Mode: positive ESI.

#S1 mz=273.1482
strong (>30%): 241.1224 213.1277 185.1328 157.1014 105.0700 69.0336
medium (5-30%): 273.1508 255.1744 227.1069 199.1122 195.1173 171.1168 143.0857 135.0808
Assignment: The ion is C17H21O3+. Observed at 180 s.
Peak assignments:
- m/z 273.1508 C17H21O3+ precursor
- m/z 241.1224 C16H17O2+ (loss of CH4O)
- m/z 227.1069 C15H15O2+ (loss of C2H6O)
- m/z 213.1277 C15H17O+ (loss of C2H4O2)
- m/z 199.1122 C14H15O+ (loss of C3H6O2)
- m/z 195.1173 C15H15+ (loss of C2H6O3)
- m/z 185.1328 C14H17+ (loss of C3H4O3)
- m/z 171.1168 C13H15+
- m/z 157.1014 C12H13+
- m/z 143.0857 C11H11+
- m/z 135.0808 C9H11O+
- m/z 105.0700 C8H9+
- m/z 69.0336 C4H5O+

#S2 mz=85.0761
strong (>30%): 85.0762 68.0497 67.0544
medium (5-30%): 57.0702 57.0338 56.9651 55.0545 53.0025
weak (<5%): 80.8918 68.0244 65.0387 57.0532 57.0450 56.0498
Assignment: C4H9N2+; most likely C4H8N2 as [M+H]+. No structure assigned. Observed at 182 s.
Peak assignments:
- m/z 85.0762 C4H9N2+ precursor
- m/z 68.0497 C4H6N+ (loss of NH3)
- m/z 56.0498 C3H6N+ (loss of CH3N)

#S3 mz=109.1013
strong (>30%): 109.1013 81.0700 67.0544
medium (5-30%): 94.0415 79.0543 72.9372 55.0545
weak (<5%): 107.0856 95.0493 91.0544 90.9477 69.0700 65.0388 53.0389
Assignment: The ion is C8H13+. Observed at 185 s.
Peak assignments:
- m/z 109.1013 C8H13+ precursor
- m/z 81.0700 C6H9+ (loss of C2H4)
- m/z 79.0543 C6H7+ (loss of C2H6)
- m/z 67.0544 C5H7+ (loss of C3H6)
- m/z 55.0545 C4H7+ (loss of C4H6)

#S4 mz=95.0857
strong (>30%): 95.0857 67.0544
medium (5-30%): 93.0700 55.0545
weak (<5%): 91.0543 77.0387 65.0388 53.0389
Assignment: The ion is C7H11+. Observed at 185 s.
Peak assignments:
- m/z 95.0857 C7H11+ precursor
- m/z 67.0544 C5H7+ (loss of C2H4)
- m/z 65.0388 C5H5+ (loss of C2H6)
- m/z 55.0545 C4H7+ (loss of C3H4)
- m/z 53.0389 C4H5+ (loss of C3H6)

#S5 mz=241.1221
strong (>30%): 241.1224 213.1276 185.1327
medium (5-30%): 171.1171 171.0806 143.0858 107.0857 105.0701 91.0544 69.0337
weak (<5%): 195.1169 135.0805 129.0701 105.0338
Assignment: The ion is C16H17O2+. Observed at 187 s.
Peak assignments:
- m/z 241.1224 C16H17O2+ precursor
- m/z 213.1276 C15H17O+ (loss of CO)
- m/z 195.1169 C15H15+ (loss of CH2O2)
- m/z 185.1327 C14H17+ (loss of C2O2)
- m/z 171.1171 C13H15+ (loss of C3H2O2)
- m/z 171.0806 C12H11O+ (loss of C4H6O)
- m/z 143.0858 C11H11+ (loss of C5H6O2)
- m/z 135.0805 C9H11O+
- m/z 129.0701 C10H9+
- m/z 107.0857 C8H11+
- m/z 105.0701 C8H9+
- m/z 91.0544 C7H7+
- m/z 69.0337 C4H5O+

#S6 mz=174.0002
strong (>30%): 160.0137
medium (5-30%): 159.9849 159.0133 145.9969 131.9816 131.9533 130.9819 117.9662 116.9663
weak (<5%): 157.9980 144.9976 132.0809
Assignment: No annotation. Observed at 189 s.

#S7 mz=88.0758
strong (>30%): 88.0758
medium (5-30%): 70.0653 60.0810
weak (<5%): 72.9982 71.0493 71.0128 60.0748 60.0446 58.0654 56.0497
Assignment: The ion is C4H10NO+. Observed at 190 s.
Peak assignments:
- m/z 88.0758 C4H10NO+ precursor
- m/z 71.0493 C4H7O+ (loss of NH3)
- m/z 70.0653 C4H8N+ (loss of H2O)
- m/z 60.0810 C3H10N+ (loss of CO)
- m/z 60.0446 C2H6NO+ (loss of C2H4)
- m/z 58.0654 C3H8N+ (loss of CH2O)
- m/z 56.0497 C3H6N+ (loss of CH4O)

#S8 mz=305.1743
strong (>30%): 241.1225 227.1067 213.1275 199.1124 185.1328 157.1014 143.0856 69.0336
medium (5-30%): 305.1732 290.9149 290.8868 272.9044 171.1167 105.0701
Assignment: The ion is C18H25O4+. Observed at 190 s.
Peak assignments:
- m/z 305.1732 C18H25O4+ precursor
- m/z 241.1225 C16H17O2+ (loss of C2H8O2)
- m/z 227.1067 C15H15O2+ (loss of C3H10O2)
- m/z 213.1275 C15H17O+ (loss of C3H8O3)
- m/z 199.1124 C14H15O+
- m/z 185.1328 C14H17+
- m/z 171.1167 C13H15+
- m/z 157.1014 C12H13+
- m/z 143.0856 C11H11+
- m/z 105.0701 C8H9+
- m/z 69.0336 C4H5O+

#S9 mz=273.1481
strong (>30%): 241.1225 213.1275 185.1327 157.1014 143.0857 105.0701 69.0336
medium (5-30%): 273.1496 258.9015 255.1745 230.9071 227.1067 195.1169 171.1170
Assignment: Best ion formula, uncertain: C17H21O3+. Observed at 190 s.
Peak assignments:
- m/z 273.1496 C17H21O3+ precursor
- m/z 241.1225 C16H17O2+ (loss of CH4O)
- m/z 227.1067 C15H15O2+ (loss of C2H6O)
- m/z 213.1275 C15H17O+ (loss of C2H4O2)
- m/z 195.1169 C15H15+ (loss of C2H6O3)
- m/z 185.1327 C14H17+ (loss of C3H4O3)
- m/z 171.1170 C13H15+
- m/z 157.1014 C12H13+
- m/z 143.0857 C11H11+
- m/z 105.0701 C8H9+
- m/z 69.0336 C4H5O+

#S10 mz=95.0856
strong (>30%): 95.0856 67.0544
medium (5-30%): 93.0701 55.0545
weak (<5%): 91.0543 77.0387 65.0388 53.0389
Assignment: The ion is C7H11+. Observed at 196 s.
Peak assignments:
- m/z 95.0856 C7H11+ precursor
- m/z 67.0544 C5H7+ (loss of C2H4)
- m/z 65.0388 C5H5+ (loss of C2H6)
- m/z 55.0545 C4H7+ (loss of C3H4)
- m/z 53.0389 C4H5+ (loss of C3H6)

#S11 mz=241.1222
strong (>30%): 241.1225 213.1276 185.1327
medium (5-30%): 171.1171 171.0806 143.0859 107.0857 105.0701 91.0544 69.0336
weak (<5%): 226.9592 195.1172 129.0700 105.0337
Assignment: The ion is C16H17O2+. Observed at 198 s.
Peak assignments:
- m/z 241.1225 C16H17O2+ precursor
- m/z 213.1276 C15H17O+ (loss of CO)
- m/z 195.1172 C15H15+ (loss of CH2O2)
- m/z 185.1327 C14H17+ (loss of C2O2)
- m/z 171.1171 C13H15+ (loss of C3H2O2)
- m/z 171.0806 C12H11O+ (loss of C4H6O)
- m/z 143.0859 C11H11+ (loss of C5H6O2)
- m/z 129.0700 C10H9+
- m/z 107.0857 C8H11+
- m/z 105.0701 C8H9+
- m/z 91.0544 C7H7+
- m/z 69.0336 C4H5O+

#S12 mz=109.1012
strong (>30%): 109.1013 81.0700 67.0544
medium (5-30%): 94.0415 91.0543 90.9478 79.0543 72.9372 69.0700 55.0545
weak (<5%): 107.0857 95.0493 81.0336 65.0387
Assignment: The ion is C8H13+. Observed at 199 s.
Peak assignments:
- m/z 109.1013 C8H13+ precursor
- m/z 81.0700 C6H9+ (loss of C2H4)
- m/z 79.0543 C6H7+ (loss of C2H6)
- m/z 69.0700 C5H9+ (loss of C3H4)
- m/z 67.0544 C5H7+ (loss of C3H6)
- m/z 55.0545 C4H7+ (loss of C4H6)

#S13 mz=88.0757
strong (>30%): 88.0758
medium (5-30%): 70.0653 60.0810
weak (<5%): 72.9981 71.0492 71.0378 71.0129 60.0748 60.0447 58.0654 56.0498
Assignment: The ion is C4H10NO+. Observed at 200 s.
Peak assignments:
- m/z 88.0758 C4H10NO+ precursor
- m/z 71.0492 C4H7O+ (loss of NH3)
- m/z 70.0653 C4H8N+ (loss of H2O)
- m/z 60.0810 C3H10N+ (loss of CO)
- m/z 60.0447 C2H6NO+ (loss of C2H4)
- m/z 58.0654 C3H8N+ (loss of CH2O)
- m/z 56.0498 C3H6N+ (loss of CH4O)

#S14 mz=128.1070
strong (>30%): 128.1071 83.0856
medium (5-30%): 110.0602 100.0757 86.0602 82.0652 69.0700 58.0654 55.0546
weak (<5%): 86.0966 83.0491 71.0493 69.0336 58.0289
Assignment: The ion is C7H14NO+. Observed at 200 s.
Ranked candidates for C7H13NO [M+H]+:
- N-Cyclohexylformamide, O=CNC1CCCCC1 (21%)
- not listed (79%)
Peak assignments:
- m/z 128.1071 C7H14NO+ precursor
- m/z 100.0757 C5H10NO+ (loss of C2H4)
- m/z 86.0966 C5H12N+ (loss of C2H2O)
- m/z 86.0602 C4H8NO+ (loss of C3H6)
- m/z 83.0856 C6H11+ (loss of CH3NO)
- m/z 83.0491 C5H7O+ (loss of C2H7N)
- m/z 82.0652 C5H8N+ (loss of C2H6O)
- m/z 71.0493 C4H7O+ (loss of C3H7N)
- m/z 69.0700 C5H9+ (loss of C2H5NO)
- m/z 69.0336 C4H5O+ (loss of C3H9N)
- m/z 58.0654 C3H8N+ (loss of C4H6O)
- m/z 58.0289 C2H4NO+ (loss of C5H10)
- m/z 55.0546 C4H7+ (loss of C3H7NO)

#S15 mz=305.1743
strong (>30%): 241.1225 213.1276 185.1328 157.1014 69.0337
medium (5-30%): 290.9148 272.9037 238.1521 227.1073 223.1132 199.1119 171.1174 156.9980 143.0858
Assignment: The ion is C18H25O4+. Observed at 201 s.
Peak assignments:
- m/z 241.1225 C16H17O2+ (loss of C2H8O2)
- m/z 227.1073 C15H15O2+ (loss of C3H10O2)
- m/z 223.1132 C16H15O+ (loss of C2H10O3)
- m/z 213.1276 C15H17O+ (loss of C3H8O3)
- m/z 199.1119 C14H15O+
- m/z 185.1328 C14H17+
- m/z 171.1174 C13H15+
- m/z 157.1014 C12H13+
- m/z 143.0858 C11H11+
- m/z 69.0337 C4H5O+

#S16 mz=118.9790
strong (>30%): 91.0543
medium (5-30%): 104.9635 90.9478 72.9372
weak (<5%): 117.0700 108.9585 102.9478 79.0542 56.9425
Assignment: Not annotated. Observed at 202 s.

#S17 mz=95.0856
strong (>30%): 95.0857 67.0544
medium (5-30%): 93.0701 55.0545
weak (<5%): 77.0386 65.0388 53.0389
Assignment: The ion is C7H11+. Observed at 211 s.
Peak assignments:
- m/z 95.0857 C7H11+ precursor
- m/z 67.0544 C5H7+ (loss of C2H4)
- m/z 65.0388 C5H5+ (loss of C2H6)
- m/z 55.0545 C4H7+ (loss of C3H4)
- m/z 53.0389 C4H5+ (loss of C3H6)

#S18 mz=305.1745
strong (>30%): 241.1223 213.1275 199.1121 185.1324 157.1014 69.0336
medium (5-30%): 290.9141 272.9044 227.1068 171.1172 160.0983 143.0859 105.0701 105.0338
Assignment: The ion is C18H25O4+. Observed at 212 s.
Peak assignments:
- m/z 241.1223 C16H17O2+ (loss of C2H8O2)
- m/z 227.1068 C15H15O2+ (loss of C3H10O2)
- m/z 213.1275 C15H17O+ (loss of C3H8O3)
- m/z 199.1121 C14H15O+
- m/z 185.1324 C14H17+
- m/z 171.1172 C13H15+
- m/z 157.1014 C12H13+
- m/z 143.0859 C11H11+
- m/z 105.0701 C8H9+
- m/z 105.0338 C7H5O+
- m/z 69.0336 C4H5O+

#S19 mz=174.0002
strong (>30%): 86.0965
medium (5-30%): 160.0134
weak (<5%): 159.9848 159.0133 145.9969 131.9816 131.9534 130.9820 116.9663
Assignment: Unassigned. Observed at 215 s.

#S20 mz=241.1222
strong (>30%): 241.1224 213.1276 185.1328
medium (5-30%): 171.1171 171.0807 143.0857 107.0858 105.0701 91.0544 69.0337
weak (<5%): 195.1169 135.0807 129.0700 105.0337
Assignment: The ion is C16H17O2+. Observed at 215 s.
Peak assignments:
- m/z 241.1224 C16H17O2+ precursor
- m/z 213.1276 C15H17O+ (loss of CO)
- m/z 195.1169 C15H15+ (loss of CH2O2)
- m/z 185.1328 C14H17+ (loss of C2O2)
- m/z 171.1171 C13H15+ (loss of C3H2O2)
- m/z 171.0807 C12H11O+ (loss of C4H6O)
- m/z 143.0857 C11H11+ (loss of C5H6O2)
- m/z 107.0858 C8H11+
- m/z 105.0701 C8H9+
- m/z 91.0544 C7H7+
- m/z 69.0337 C4H5O+

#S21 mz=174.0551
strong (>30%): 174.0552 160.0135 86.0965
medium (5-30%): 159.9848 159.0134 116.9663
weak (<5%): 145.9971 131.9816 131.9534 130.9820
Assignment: Unknown. Observed at 216 s.

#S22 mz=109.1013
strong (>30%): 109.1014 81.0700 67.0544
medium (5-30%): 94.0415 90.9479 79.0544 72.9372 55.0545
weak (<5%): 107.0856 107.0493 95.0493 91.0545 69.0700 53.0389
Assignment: The ion is C8H13+. Observed at 218 s.
Peak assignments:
- m/z 109.1014 C8H13+ precursor
- m/z 81.0700 C6H9+ (loss of C2H4)
- m/z 79.0544 C6H7+ (loss of C2H6)
- m/z 69.0700 C5H9+ (loss of C3H4)
- m/z 67.0544 C5H7+ (loss of C3H6)
- m/z 55.0545 C4H7+ (loss of C4H6)

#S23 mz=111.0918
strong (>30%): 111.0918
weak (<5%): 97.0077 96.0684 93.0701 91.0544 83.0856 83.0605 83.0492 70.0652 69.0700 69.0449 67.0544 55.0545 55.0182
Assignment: The ion is C6H11N2+. Observed at 218 s.
Peak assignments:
- m/z 111.0918 C6H11N2+ precursor
- m/z 83.0605 C4H7N2+ (loss of C2H4)
- m/z 70.0652 C4H8N+ (loss of C2H3N)
- m/z 69.0700 C5H9+ (loss of CH2N2)
- m/z 69.0449 C3H5N2+ (loss of C3H6)
- m/z 67.0544 C5H7+ (loss of CH4N2)
- m/z 55.0545 C4H7+ (loss of C2H4N2)

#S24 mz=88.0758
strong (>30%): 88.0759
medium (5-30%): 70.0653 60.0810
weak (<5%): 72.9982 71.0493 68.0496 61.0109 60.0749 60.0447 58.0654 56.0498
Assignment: C4H10NO+; most likely C4H9NO as [M+H]+. No structure assigned. Observed at 222 s.
Ranked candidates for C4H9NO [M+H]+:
- 2-(1-Aziridinyl)ethanol, OCCN1CC1 (16%)
- butanal oxime, CCCC=NO (3%)
- N-propylformamide, CCCNC=O (3%)
- not listed (78%)
Peak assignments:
- m/z 88.0759 C4H10NO+ precursor
- m/z 71.0493 C4H7O+ (loss of NH3)
- m/z 70.0653 C4H8N+ (loss of H2O)
- m/z 60.0810 C3H10N+ (loss of CO)
- m/z 60.0447 C2H6NO+ (loss of C2H4)
- m/z 58.0654 C3H8N+ (loss of CH2O)
- m/z 56.0498 C3H6N+ (loss of CH4O)

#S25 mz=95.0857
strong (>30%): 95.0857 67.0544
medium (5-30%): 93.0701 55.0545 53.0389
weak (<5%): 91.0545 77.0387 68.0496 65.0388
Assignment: The ion is C7H11+. Observed at 223 s.
Peak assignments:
- m/z 95.0857 C7H11+ precursor
- m/z 67.0544 C5H7+ (loss of C2H4)
- m/z 65.0388 C5H5+ (loss of C2H6)
- m/z 55.0545 C4H7+ (loss of C3H4)
- m/z 53.0389 C4H5+ (loss of C3H6)

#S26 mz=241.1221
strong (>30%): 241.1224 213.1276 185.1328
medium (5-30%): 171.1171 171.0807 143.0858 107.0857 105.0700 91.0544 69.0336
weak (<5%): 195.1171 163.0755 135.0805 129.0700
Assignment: The ion is C16H17O2+. Observed at 227 s.
Peak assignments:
- m/z 241.1224 C16H17O2+ precursor
- m/z 213.1276 C15H17O+ (loss of CO)
- m/z 195.1171 C15H15+ (loss of CH2O2)
- m/z 185.1328 C14H17+ (loss of C2O2)
- m/z 171.1171 C13H15+ (loss of C3H2O2)
- m/z 171.0807 C12H11O+ (loss of C4H6O)
- m/z 143.0858 C11H11+ (loss of C5H6O2)
- m/z 129.0700 C10H9+
- m/z 107.0857 C8H11+
- m/z 105.0700 C8H9+
- m/z 91.0544 C7H7+
- m/z 69.0336 C4H5O+

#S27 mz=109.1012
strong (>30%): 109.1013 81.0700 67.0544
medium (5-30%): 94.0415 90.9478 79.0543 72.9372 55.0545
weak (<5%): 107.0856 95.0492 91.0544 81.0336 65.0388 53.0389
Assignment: The ion is C8H13+. Observed at 228 s.
Peak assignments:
- m/z 109.1013 C8H13+ precursor
- m/z 81.0700 C6H9+ (loss of C2H4)
- m/z 79.0543 C6H7+ (loss of C2H6)
- m/z 67.0544 C5H7+ (loss of C3H6)
- m/z 55.0545 C4H7+ (loss of C4H6)

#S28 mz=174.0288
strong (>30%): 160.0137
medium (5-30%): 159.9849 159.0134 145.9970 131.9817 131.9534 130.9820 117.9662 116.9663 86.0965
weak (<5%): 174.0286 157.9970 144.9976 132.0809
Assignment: Not annotated. Observed at 230 s.

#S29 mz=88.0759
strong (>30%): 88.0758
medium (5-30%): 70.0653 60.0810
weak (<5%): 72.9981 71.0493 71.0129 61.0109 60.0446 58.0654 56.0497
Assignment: C4H10NO+; most likely C4H9NO as [M+H]+. No structure assigned. Observed at 233 s.
Ranked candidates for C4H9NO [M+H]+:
- 3-iminobutan-2-ol, CC(=N)C(C)O (7%)
- 4-iminobutan-2-ol, CC(O)CC=N (7%)
- 4-iminobutan-1-ol, N=CCCCO (5%)
- not listed (81%)
Peak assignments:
- m/z 88.0758 C4H10NO+ precursor
- m/z 71.0493 C4H7O+ (loss of NH3)
- m/z 70.0653 C4H8N+ (loss of H2O)
- m/z 60.0810 C3H10N+ (loss of CO)
- m/z 60.0446 C2H6NO+ (loss of C2H4)
- m/z 58.0654 C3H8N+ (loss of CH2O)
- m/z 56.0497 C3H6N+ (loss of CH4O)

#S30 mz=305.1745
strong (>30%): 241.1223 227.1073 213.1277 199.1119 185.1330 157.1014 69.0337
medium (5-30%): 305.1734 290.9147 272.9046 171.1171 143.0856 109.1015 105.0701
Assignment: The ion is C18H25O4+. Observed at 233 s.
Peak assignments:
- m/z 305.1734 C18H25O4+ precursor
- m/z 241.1223 C16H17O2+ (loss of C2H8O2)
- m/z 227.1073 C15H15O2+ (loss of C3H10O2)
- m/z 213.1277 C15H17O+ (loss of C3H8O3)
- m/z 199.1119 C14H15O+
- m/z 185.1330 C14H17+
- m/z 171.1171 C13H15+
- m/z 157.1014 C12H13+
- m/z 143.0856 C11H11+
- m/z 109.1015 C8H13+
- m/z 105.0701 C8H9+
- m/z 69.0337 C4H5O+

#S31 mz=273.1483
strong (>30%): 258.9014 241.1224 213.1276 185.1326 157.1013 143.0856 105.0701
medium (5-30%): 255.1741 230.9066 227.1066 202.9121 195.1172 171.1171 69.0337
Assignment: Best ion formula, uncertain: C17H21O3+. Observed at 234 s.
Peak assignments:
- m/z 241.1224 C16H17O2+ (loss of CH4O)
- m/z 227.1066 C15H15O2+ (loss of C2H6O)
- m/z 213.1276 C15H17O+ (loss of C2H4O2)
- m/z 195.1172 C15H15+ (loss of C2H6O3)
- m/z 185.1326 C14H17+ (loss of C3H4O3)
- m/z 171.1171 C13H15+
- m/z 157.1013 C12H13+
- m/z 143.0856 C11H11+
- m/z 105.0701 C8H9+
- m/z 69.0337 C4H5O+

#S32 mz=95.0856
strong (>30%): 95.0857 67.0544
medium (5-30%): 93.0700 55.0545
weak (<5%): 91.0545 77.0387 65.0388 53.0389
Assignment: The ion is C7H11+. Observed at 234 s.
Ranked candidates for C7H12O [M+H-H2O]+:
- 2E,4Z-Heptadien-1-ol, CCC=CC=CCO (11%)
- not listed (89%)
Peak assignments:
- m/z 95.0857 C7H11+ precursor
- m/z 67.0544 C5H7+ (loss of C2H4)
- m/z 65.0388 C5H5+ (loss of C2H6)
- m/z 55.0545 C4H7+ (loss of C3H4)
- m/z 53.0389 C4H5+ (loss of C3H6)

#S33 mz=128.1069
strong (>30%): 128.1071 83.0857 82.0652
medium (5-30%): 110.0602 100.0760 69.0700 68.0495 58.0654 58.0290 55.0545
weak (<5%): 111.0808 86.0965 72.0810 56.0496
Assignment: The ion is C7H14NO+. Observed at 241 s.
Peak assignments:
- m/z 128.1071 C7H14NO+ precursor
- m/z 111.0808 C7H11O+ (loss of NH3)
- m/z 100.0760 C5H10NO+ (loss of C2H4)
- m/z 86.0965 C5H12N+ (loss of C2H2O)
- m/z 83.0857 C6H11+ (loss of CH3NO)
- m/z 82.0652 C5H8N+ (loss of C2H6O)
- m/z 72.0810 C4H10N+ (loss of C3H4O)
- m/z 69.0700 C5H9+ (loss of C2H5NO)
- m/z 68.0495 C4H6N+ (loss of C3H8O)
- m/z 58.0654 C3H8N+ (loss of C4H6O)
- m/z 58.0290 C2H4NO+ (loss of C5H10)
- m/z 56.0496 C3H6N+ (loss of C4H8O)
- m/z 55.0545 C4H7+ (loss of C3H7NO)

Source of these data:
Instrument: Q Exactive HF
Study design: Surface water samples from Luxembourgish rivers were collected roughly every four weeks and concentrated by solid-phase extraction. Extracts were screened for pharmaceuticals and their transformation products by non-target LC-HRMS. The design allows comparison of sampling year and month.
Material: river surface water
Method: LC-HRMS Q Exactive HF, positive mode
Setting: river, Luxembourg monitoring
Extract: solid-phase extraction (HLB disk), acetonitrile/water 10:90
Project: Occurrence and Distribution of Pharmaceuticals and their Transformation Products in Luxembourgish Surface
